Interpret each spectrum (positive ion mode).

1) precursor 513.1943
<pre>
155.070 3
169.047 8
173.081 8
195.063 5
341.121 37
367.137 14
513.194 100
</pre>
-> C22H34NaO12+; most likely C22H34O12 as [M+Na]+. No structure assigned. Likely class: Carboxylic acids and derivatives. Estimated probability 0.91. RT = 7.3 min.
Peak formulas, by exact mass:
  m/z 155.070 C8H11O3+
  m/z 169.047 C6H10NaO4+
  m/z 173.081 C8H13O4+
  m/z 195.063 C8H12NaO4+
  m/z 341.121 C14H22NaO8+ loss of C8H12O4
  m/z 367.137 C16H24NaO8+ loss of C6H10O4
  m/z 513.194 C22H34NaO12+ precursor
Candidates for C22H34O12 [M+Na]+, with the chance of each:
  O=C(O)CCCCC(=O)OCCOC(=O)CCCCC(=O)OCCOC(=O)CCCCC(=O)O (in silico) (13%)
  none of these (87%)

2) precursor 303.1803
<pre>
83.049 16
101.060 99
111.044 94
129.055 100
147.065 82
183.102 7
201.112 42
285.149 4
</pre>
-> Level 3: related to the [M+H]+ ion of dibutyladipate, CCCCOC(=O)CCCCC(=O)OCCCC, with +CO2 (+43.9898 Da). Likely C15H26O6, observed as [M+H]+. Reads as a carboxyl group added. The scaffold is a hypothesis. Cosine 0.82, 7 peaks. RT = 7.4 min.
Peak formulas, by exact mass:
  m/z 83.049 C5H7O+
  m/z 101.060 C5H9O2+
  m/z 111.044 C6H7O2+ loss of C9H20O4
  m/z 147.065 C6H11O4+ loss of C9H16O2
  m/z 201.112 C10H17O4+ loss of C5H10O2

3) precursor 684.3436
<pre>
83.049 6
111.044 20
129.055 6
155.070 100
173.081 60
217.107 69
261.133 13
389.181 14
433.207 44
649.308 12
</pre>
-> C30H54NO16+; most likely C30H50O16 as [M+NH4]+. No structure assigned. Likely class: Carboxylic acids and derivatives. Estimated probability 0.96. RT = 7.6 min.
Peak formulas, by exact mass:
  m/z 83.049 C5H7O+
  m/z 111.044 C6H7O2+
  m/z 155.070 C8H11O3+
  m/z 173.081 C8H13O4+
  m/z 217.107 C10H17O5+
  m/z 261.133 C12H21O6+
  m/z 389.181 C18H29O9+
  m/z 433.207 C20H33O10+
  m/z 649.308 C30H49O15+ loss of H2O + NH3

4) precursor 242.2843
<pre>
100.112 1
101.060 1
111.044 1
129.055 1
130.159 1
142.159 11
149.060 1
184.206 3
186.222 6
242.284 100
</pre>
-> C16H36N, seen as [M]+; assigned to Tetrabutylammonium, CCCC[N+](CCCC)(CCCC)CCCC. Likely class: Organonitrogen compounds. Estimated probability 0.95. RT = 7.7 min.
Peak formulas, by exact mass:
  m/z 100.112 C6H14N+ loss of C10H22
  m/z 130.159 C8H20N+ loss of C8H16
  m/z 142.159 C9H20N+ loss of C7H16
  m/z 184.206 C12H26N+ loss of C4H10
  m/z 186.222 C12H28N+ loss of C4H8
  m/z 242.284 C16H36N+ precursor
Candidates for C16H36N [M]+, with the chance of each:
  Tetrabutylammonium, CCCC[N+](CCCC)(CCCC)CCCC (95%)
  none of these (5%)

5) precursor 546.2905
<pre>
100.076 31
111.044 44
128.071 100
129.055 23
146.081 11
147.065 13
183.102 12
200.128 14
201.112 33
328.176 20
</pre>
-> Best ion formula, uncertain: C26H44NO11+. Estimated probability 0.88. RT = 8.1 min.
Peak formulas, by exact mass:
  m/z 100.076 C5H10NO+
  m/z 111.044 C6H7O2+
  m/z 128.071 C6H10NO2+
  m/z 146.081 C6H12NO3+
  m/z 147.065 C6H11O4+
  m/z 183.102 C10H15O3+
  m/z 200.128 C10H18NO3+
  m/z 201.112 C10H17O4+
  m/z 328.176 C16H26NO6+

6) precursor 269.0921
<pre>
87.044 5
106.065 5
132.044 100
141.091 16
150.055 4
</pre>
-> Best ion formula, uncertain: C15H13N2O3+. Estimated probability 0.78. RT = 8.2 min.
Peak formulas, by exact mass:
  m/z 87.044 C4H7O2+ loss of C11H6N2O
  m/z 106.065 C7H8N+ loss of C8H5NO3
  m/z 132.044 C8H6NO+ loss of C7H7NO2
  m/z 150.055 C8H8NO2+ loss of C7H5NO

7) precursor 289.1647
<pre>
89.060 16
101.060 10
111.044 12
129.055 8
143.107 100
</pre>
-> C14H25O6+; most likely C14H24O6 as [M+H]+. No structure assigned. Estimated probability 0.91. RT = 8.3 min.
Peak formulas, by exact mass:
  m/z 89.060 C4H9O2+
  m/z 101.060 C5H9O2+ loss of C9H16O4
  m/z 111.044 C6H7O2+ loss of C8H18O4
  m/z 143.107 C8H15O2+ loss of C6H10O4

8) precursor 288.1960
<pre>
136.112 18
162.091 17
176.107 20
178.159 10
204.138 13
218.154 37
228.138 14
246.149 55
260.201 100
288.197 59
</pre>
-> Ion formula C18H26NO2+; adduct and structure open. Estimated probability 1.00. RT = 8.4 min.
Peak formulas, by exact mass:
  m/z 136.112 C9H14N+ loss of C9H12O2
  m/z 162.091 C10H12NO+ loss of C8H14O
  m/z 176.107 C11H14NO+ loss of C7H12O
  m/z 178.159 C12H20N+ loss of C6H6O2
  m/z 204.138 C13H18NO+ loss of C5H8O
  m/z 218.154 C14H20NO+ loss of C4H6O
  m/z 228.138 C15H18NO+ loss of C3H8O
  m/z 246.149 C15H20NO2+ loss of C3H6
  m/z 260.201 C17H26NO+ loss of CO
  m/z 288.197 C18H26NO2+ precursor

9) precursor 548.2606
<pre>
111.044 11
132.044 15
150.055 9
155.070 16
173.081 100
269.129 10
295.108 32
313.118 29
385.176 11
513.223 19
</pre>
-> C27H38N3O9+; most likely C27H34N2O9 as [M+NH4]+. No structure assigned. Estimated probability 0.97. RT = 8.4 min.
Peak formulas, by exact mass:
  m/z 111.044 C6H7O2+
  m/z 132.044 C8H6NO+
  m/z 150.055 C8H8NO2+
  m/z 155.070 C8H11O3+
  m/z 173.081 C8H13O4+
  m/z 269.129 C16H17N2O2+
  m/z 295.108 C17H15N2O3+
  m/z 313.118 C17H17N2O4+
  m/z 385.176 C21H25N2O5+ loss of C6H13NO4
  m/z 513.223 C27H33N2O8+ loss of H2O + NH3

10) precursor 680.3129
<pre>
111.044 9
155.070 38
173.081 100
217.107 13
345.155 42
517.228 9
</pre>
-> C30H50NO16+; most likely C30H46O16 as [M+NH4]+. No structure assigned. Likely class: Carboxylic acids and derivatives. Estimated probability 0.91. RT = 8.5 min.
Peak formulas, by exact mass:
  m/z 111.044 C6H7O2+
  m/z 155.070 C8H11O3+
  m/z 173.081 C8H13O4+
  m/z 217.107 C10H17O5+
  m/z 345.155 C16H25O8+
  m/z 517.228 C24H37O12+ loss of C6H13NO4
Candidates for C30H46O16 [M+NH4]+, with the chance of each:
  O=C(O)CCCCC(=O)OCCOC(=O)CCCCC(=O)OCCOC(=O)CCCCC(=O)OCCOC(=O)CCCCC(=O)O (in silico) (19%)
  none of these (81%)

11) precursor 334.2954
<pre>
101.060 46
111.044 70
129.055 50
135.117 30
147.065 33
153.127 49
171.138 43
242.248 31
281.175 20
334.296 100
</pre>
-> Best ion formula, uncertain: C18H40NO4+. Estimated probability 0.72. RT = 8.6 min.
Peak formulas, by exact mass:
  m/z 101.060 C5H9O2+
  m/z 111.044 C6H7O2+
  m/z 135.117 C10H15+ loss of C8H25NO4
  m/z 147.065 C6H11O4+ loss of C12H29N
  m/z 153.127 C10H17O+ loss of C8H23NO3
  m/z 171.138 C10H19O2+ loss of C8H21NO2
  m/z 242.248 C15H32NO+ loss of C3H8O3
  m/z 334.296 C18H40NO4+ precursor

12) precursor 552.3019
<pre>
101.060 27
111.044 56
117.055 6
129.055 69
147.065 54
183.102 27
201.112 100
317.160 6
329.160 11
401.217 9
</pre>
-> C25H46NO12+; most likely C25H42O12 as [M+NH4]+. No structure assigned. Estimated probability 0.93. RT = 8.6 min.
Peak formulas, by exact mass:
  m/z 101.060 C5H9O2+
  m/z 111.044 C6H7O2+
  m/z 117.055 C5H9O3+
  m/z 147.065 C6H11O4+
  m/z 183.102 C10H15O3+
  m/z 201.112 C10H17O4+
  m/z 317.160 C15H25O7+
  m/z 329.160 C16H25O7+
  m/z 401.217 C20H33O8+ loss of C5H13NO4

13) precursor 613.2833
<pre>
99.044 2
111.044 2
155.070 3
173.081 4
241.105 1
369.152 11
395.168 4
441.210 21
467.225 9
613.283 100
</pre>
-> C28H46NaO13+; most likely C28H46O13 as [M+Na]+. No structure assigned. Estimated probability 0.90. RT = 8.7 min.
Peak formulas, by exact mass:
  m/z 99.044 C5H7O2+
  m/z 111.044 C6H7O2+
  m/z 155.070 C8H11O3+
  m/z 173.081 C8H13O4+
  m/z 241.105 C10H18NaO5+
  m/z 369.152 C16H26NaO8+
  m/z 395.168 C18H28NaO8+
  m/z 441.210 C20H34NaO9+ loss of C8H12O4
  m/z 467.225 C22H36NaO9+ loss of C6H10O4
  m/z 613.283 C28H46NaO13+ precursor

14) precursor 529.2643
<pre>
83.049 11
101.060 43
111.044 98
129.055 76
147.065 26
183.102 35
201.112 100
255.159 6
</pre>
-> Best ion formula, uncertain: C26H41O11+. This ion alone may not settle the call. Estimated probability 0.85. RT = 8.8 min.
Peak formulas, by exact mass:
  m/z 83.049 C5H7O+
  m/z 101.060 C5H9O2+
  m/z 111.044 C6H7O2+
  m/z 147.065 C6H11O4+
  m/z 183.102 C10H15O3+
  m/z 201.112 C10H17O4+
  m/z 255.159 C14H23O4+

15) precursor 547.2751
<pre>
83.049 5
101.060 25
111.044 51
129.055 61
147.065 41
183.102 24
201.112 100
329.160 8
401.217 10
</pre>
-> C26H43O12+; most likely C26H42O12 as [M+H]+. No structure assigned. Likely class: Carboxylic acids and derivatives. Estimated probability 0.86. RT = 9.0 min.
Peak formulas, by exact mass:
  m/z 83.049 C5H7O+
  m/z 101.060 C5H9O2+
  m/z 111.044 C6H7O2+
  m/z 147.065 C6H11O4+
  m/z 183.102 C10H15O3+
  m/z 201.112 C10H17O4+
  m/z 329.160 C16H25O7+
  m/z 401.217 C20H33O8+ loss of C6H10O4
Candidates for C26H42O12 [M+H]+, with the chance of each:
  O=C(O)CCCCC(=O)OCCCCOC(=O)CCCCC(=O)OCCCCOC(=O)CCCCC(=O)O (in silico) (16%)
  none of these (84%)

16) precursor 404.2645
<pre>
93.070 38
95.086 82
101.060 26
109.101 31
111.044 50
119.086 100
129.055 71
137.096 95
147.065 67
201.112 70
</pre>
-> Best ion formula, uncertain: C20H38NO7+. Estimated probability 0.81. RT = 9.0 min.
Peak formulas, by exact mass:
  m/z 93.070 C7H9+
  m/z 95.086 C7H11+
  m/z 101.060 C5H9O2+
  m/z 109.101 C8H13+
  m/z 111.044 C6H7O2+
  m/z 119.086 C9H11+
  m/z 137.096 C9H13O+
  m/z 147.065 C6H11O4+
  m/z 201.112 C10H17O4+

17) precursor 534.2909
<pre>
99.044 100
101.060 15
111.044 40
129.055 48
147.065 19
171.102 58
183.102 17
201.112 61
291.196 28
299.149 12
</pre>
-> C25H44NO11+; most likely C25H40O11 as [M+NH4]+. No structure assigned. Estimated probability 0.99. RT = 9.0 min.
Peak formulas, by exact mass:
  m/z 99.044 C5H7O2+
  m/z 101.060 C5H9O2+
  m/z 111.044 C6H7O2+
  m/z 147.065 C6H11O4+
  m/z 171.102 C9H15O3+
  m/z 183.102 C10H15O3+
  m/z 201.112 C10H17O4+
  m/z 291.196 C18H27O3+
  m/z 299.149 C15H23O6+

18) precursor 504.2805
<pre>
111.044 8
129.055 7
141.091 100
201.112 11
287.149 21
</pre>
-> C24H42NO10+; most likely C24H38O10 as [M+NH4]+. No structure assigned. Estimated probability 0.98. RT = 9.1 min.
Peak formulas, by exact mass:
  m/z 111.044 C6H7O2+
  m/z 141.091 C8H13O2+
  m/z 201.112 C10H17O4+
  m/z 287.149 C14H23O6+

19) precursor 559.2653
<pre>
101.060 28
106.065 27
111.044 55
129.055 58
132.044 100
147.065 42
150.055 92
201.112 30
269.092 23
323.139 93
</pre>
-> C29H39N2O9+; most likely C29H38N2O9 as [M+H]+. No structure assigned. Estimated probability 0.88. RT = 9.1 min.
Peak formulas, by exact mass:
  m/z 101.060 C5H9O2+
  m/z 106.065 C7H8N+
  m/z 111.044 C6H7O2+
  m/z 132.044 C8H6NO+
  m/z 147.065 C6H11O4+
  m/z 150.055 C8H8NO2+
  m/z 201.112 C10H17O4+
  m/z 269.092 C15H13N2O3+
  m/z 323.139 C19H19N2O3+

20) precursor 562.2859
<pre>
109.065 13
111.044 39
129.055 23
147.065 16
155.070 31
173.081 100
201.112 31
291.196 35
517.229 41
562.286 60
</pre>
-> Best ion formula, uncertain: C26H44NO12+. Estimated probability 0.77. RT = 9.2 min.
Peak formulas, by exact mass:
  m/z 109.065 C7H9O+
  m/z 111.044 C6H7O2+
  m/z 147.065 C6H11O4+
  m/z 155.070 C8H11O3+
  m/z 173.081 C8H13O4+
  m/z 201.112 C10H17O4+
  m/z 291.196 C18H27O3+
  m/z 517.229 C24H37O12+ loss of C2H7N
  m/z 562.286 C26H44NO12+ precursor

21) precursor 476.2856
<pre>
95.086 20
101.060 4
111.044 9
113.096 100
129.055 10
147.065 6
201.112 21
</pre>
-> C23H42NO9+; most likely C23H38O9 as [M+NH4]+. No structure assigned. Estimated probability 0.77. RT = 9.2 min.
Peak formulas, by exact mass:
  m/z 95.086 C7H11+
  m/z 101.060 C5H9O2+
  m/z 111.044 C6H7O2+
  m/z 113.096 C7H13O+
  m/z 147.065 C6H11O4+
  m/z 201.112 C10H17O4+

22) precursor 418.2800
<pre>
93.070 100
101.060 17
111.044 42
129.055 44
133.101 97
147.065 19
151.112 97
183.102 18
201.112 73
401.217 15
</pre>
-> C21H40NO7+; most likely C21H36O7 as [M+NH4]+. No structure assigned. Estimated probability 0.92. RT = 9.3 min.
Peak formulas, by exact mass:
  m/z 93.070 C7H9+
  m/z 101.060 C5H9O2+
  m/z 111.044 C6H7O2+
  m/z 133.101 C10H13+
  m/z 147.065 C6H11O4+
  m/z 151.112 C10H15O+
  m/z 183.102 C10H15O3+
  m/z 201.112 C10H17O4+

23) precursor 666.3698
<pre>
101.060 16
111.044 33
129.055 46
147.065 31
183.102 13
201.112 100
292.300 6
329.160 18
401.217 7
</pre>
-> C31H56NO14+; most likely C31H52O14 as [M+NH4]+. No structure assigned. Likely class: Carboxylic acids and derivatives. Estimated probability 0.96. RT = 9.5 min.
Peak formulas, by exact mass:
  m/z 101.060 C5H9O2+
  m/z 111.044 C6H7O2+
  m/z 147.065 C6H11O4+
  m/z 183.102 C10H15O3+
  m/z 201.112 C10H17O4+
  m/z 292.300 C20H38N+
  m/z 329.160 C16H25O7+
  m/z 401.217 C20H33O8+

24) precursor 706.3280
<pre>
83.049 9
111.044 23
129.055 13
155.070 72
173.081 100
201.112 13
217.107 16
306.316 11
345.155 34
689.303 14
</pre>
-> C32H52NO16+; most likely C32H48O16 as [M+NH4]+. No structure assigned. Estimated probability 0.95. RT = 9.8 min.
Peak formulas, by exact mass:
  m/z 83.049 C5H7O+
  m/z 111.044 C6H7O2+
  m/z 155.070 C8H11O3+
  m/z 173.081 C8H13O4+
  m/z 201.112 C10H17O4+
  m/z 217.107 C10H17O5+
  m/z 306.316 C21H40N+
  m/z 345.155 C16H25O8+
  m/z 689.303 C32H49O16+ loss of NH3
Candidates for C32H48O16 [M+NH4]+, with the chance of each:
  O=C1CCCCC(=O)OCCOC(=O)CCCCC(=O)OCCOC(=O)CCCCC(=O)OCCOC(=O)CCCCC(=O)OCCO1 (in silico) (16%)
  CC1CC(=O)OC(C)CC(=O)OC(C)CC(=O)OC(C)CC(=O)OC(C)CC(=O)OC(C)CC(=O)OC(C)CC(=O)OC(C)CC(=O)O1 (3%)
  none of these (81%)

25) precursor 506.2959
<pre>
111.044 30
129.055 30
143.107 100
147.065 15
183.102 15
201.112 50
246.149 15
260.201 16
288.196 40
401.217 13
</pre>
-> C24H44NO10+; most likely C24H40O10 as [M+NH4]+. No structure assigned. Likely class: Carboxylic acids and derivatives. Estimated probability 0.97. RT = 9.9 min.
Peak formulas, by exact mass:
  m/z 111.044 C6H7O2+
  m/z 143.107 C8H15O2+
  m/z 147.065 C6H11O4+
  m/z 183.102 C10H15O3+
  m/z 201.112 C10H17O4+
  m/z 246.149 C15H20NO2+
  m/z 260.201 C17H26NO+
  m/z 401.217 C20H33O8+ loss of C4H11NO2

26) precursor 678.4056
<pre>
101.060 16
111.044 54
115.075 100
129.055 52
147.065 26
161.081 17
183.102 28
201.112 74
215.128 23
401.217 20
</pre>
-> C33H60NO13+; most likely C33H56O13 as [M+NH4]+. No structure assigned. Estimated probability 0.90. RT = 9.9 min.
Peak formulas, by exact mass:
  m/z 101.060 C5H9O2+
  m/z 111.044 C6H7O2+
  m/z 115.075 C6H11O2+
  m/z 147.065 C6H11O4+
  m/z 161.081 C7H13O4+
  m/z 183.102 C10H15O3+
  m/z 201.112 C10H17O4+
  m/z 215.128 C11H19O4+
  m/z 401.217 C20H33O8+

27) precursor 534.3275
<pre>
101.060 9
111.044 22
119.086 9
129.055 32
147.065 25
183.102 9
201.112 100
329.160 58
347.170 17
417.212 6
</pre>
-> C26H48NO10+; most likely C26H44O10 as [M+NH4]+. No structure assigned. Estimated probability 0.99. RT = 10.0 min.
Peak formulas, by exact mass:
  m/z 101.060 C5H9O2+
  m/z 111.044 C6H7O2+
  m/z 119.086 C9H11+
  m/z 147.065 C6H11O4+
  m/z 183.102 C10H15O3+
  m/z 201.112 C10H17O4+
  m/z 329.160 C16H25O7+
  m/z 347.170 C16H27O8+ loss of C10H21NO2
  m/z 417.212 C20H33O9+ loss of C6H15NO

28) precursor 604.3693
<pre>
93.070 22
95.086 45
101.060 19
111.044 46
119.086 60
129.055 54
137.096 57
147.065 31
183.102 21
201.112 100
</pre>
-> C30H54NO11+; most likely C30H50O11 as [M+NH4]+. No structure assigned. Estimated probability 0.98. RT = 10.0 min.
Peak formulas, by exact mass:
  m/z 93.070 C7H9+
  m/z 95.086 C7H11+
  m/z 101.060 C5H9O2+
  m/z 111.044 C6H7O2+
  m/z 119.086 C9H11+
  m/z 137.096 C9H13O+
  m/z 147.065 C6H11O4+
  m/z 183.102 C10H15O3+
  m/z 201.112 C10H17O4+

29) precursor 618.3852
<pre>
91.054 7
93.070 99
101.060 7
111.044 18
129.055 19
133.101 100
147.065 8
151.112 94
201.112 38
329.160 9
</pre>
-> C31H56NO11+; most likely C31H52O11 as [M+NH4]+. No structure assigned. Estimated probability 0.90. RT = 10.1 min.
Peak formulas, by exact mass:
  m/z 91.054 C7H7+
  m/z 93.070 C7H9+
  m/z 101.060 C5H9O2+
  m/z 111.044 C6H7O2+
  m/z 133.101 C10H13+
  m/z 147.065 C6H11O4+
  m/z 151.112 C10H15O+
  m/z 201.112 C10H17O4+
  m/z 329.160 C16H25O7+

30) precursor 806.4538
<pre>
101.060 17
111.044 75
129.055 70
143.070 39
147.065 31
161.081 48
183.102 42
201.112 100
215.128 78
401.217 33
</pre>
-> C39H68NO16+; most likely C39H64O16 as [M+NH4]+. No structure assigned. Estimated probability 0.93. RT = 10.1 min.
Peak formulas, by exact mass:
  m/z 101.060 C5H9O2+
  m/z 111.044 C6H7O2+
  m/z 143.070 C7H11O3+
  m/z 147.065 C6H11O4+
  m/z 161.081 C7H13O4+
  m/z 183.102 C10H15O3+
  m/z 201.112 C10H17O4+
  m/z 215.128 C11H19O4+
  m/z 401.217 C20H33O8+

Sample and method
Source given for the study: environmental samples
Mass spectrometer: Q Exactive
Study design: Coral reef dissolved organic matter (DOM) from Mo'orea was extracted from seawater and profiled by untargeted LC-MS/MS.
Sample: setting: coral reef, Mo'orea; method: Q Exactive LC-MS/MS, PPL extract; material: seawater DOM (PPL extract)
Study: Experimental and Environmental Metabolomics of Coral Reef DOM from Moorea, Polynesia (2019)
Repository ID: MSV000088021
